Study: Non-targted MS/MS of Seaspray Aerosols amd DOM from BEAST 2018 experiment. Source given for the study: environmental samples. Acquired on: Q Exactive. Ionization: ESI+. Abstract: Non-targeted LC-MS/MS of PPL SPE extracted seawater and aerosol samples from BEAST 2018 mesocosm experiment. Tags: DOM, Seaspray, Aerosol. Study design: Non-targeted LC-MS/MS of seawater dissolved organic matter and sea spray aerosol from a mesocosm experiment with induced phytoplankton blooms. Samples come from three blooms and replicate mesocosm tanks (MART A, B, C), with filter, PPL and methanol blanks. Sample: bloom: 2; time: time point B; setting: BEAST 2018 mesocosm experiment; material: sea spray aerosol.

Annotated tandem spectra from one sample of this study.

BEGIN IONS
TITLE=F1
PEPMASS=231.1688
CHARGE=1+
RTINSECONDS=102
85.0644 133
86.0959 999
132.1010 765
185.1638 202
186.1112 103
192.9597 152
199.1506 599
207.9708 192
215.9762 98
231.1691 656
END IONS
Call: Likely formula C11H22N2O3 ([M+H]+, ion C11H23N2O3+). Class: Carboxylic acids and derivatives.
Annotated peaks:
  85.0644 = C5H9O+ (loss of C6H14N2O2)
  86.0959 = C5H12N+ (loss of C6H11NO3)
  132.1010 = C6H14NO2+ (loss of C5H9NO)
  185.1638 = C10H21N2O+ (loss of CH2O2)
  186.1112 = C9H16NO3+ (loss of C2H7N)
  231.1691 = C11H23N2O3+ precursor

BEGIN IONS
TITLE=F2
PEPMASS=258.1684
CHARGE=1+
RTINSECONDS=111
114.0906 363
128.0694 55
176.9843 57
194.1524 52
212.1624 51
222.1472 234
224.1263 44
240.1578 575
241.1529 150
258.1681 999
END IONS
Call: Composition C13H24NO4+; not identified further.
Annotated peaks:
  114.0906 = C6H12NO+ (loss of C7H12O3)
  128.0694 = C6H10NO2+ (loss of C7H14O2)
  194.1524 = C12H20NO+ (loss of CH2O2 + H2O)
  212.1624 = C12H22NO2+ (loss of CH2O2)
  222.1472 = C13H20NO2+ (loss of 2 H2O)
  224.1263 = C12H18NO3+ (loss of CH6O)
  240.1578 = C13H22NO3+ (loss of H2O)
  258.1681 = C13H24NO4+ precursor

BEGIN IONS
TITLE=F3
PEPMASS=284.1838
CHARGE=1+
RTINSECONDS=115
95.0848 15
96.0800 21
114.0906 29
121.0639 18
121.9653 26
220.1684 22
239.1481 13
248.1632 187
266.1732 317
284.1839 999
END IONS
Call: Composition C15H26NO4+; not identified further.
Annotated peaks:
  95.0848 = C7H11+ (loss of C8H15NO4)
  96.0800 = C6H10N+ (loss of C9H16O4)
  114.0906 = C6H12NO+ (loss of C9H14O3)
  121.0639 = C8H9O+ (loss of C7H17NO3)
  220.1684 = C14H22NO+ (loss of CH2O2 + H2O)
  248.1632 = C15H22NO2+ (loss of 2 H2O)
  266.1732 = C15H24NO3+ (loss of H2O)
  284.1839 = C15H26NO4+ precursor
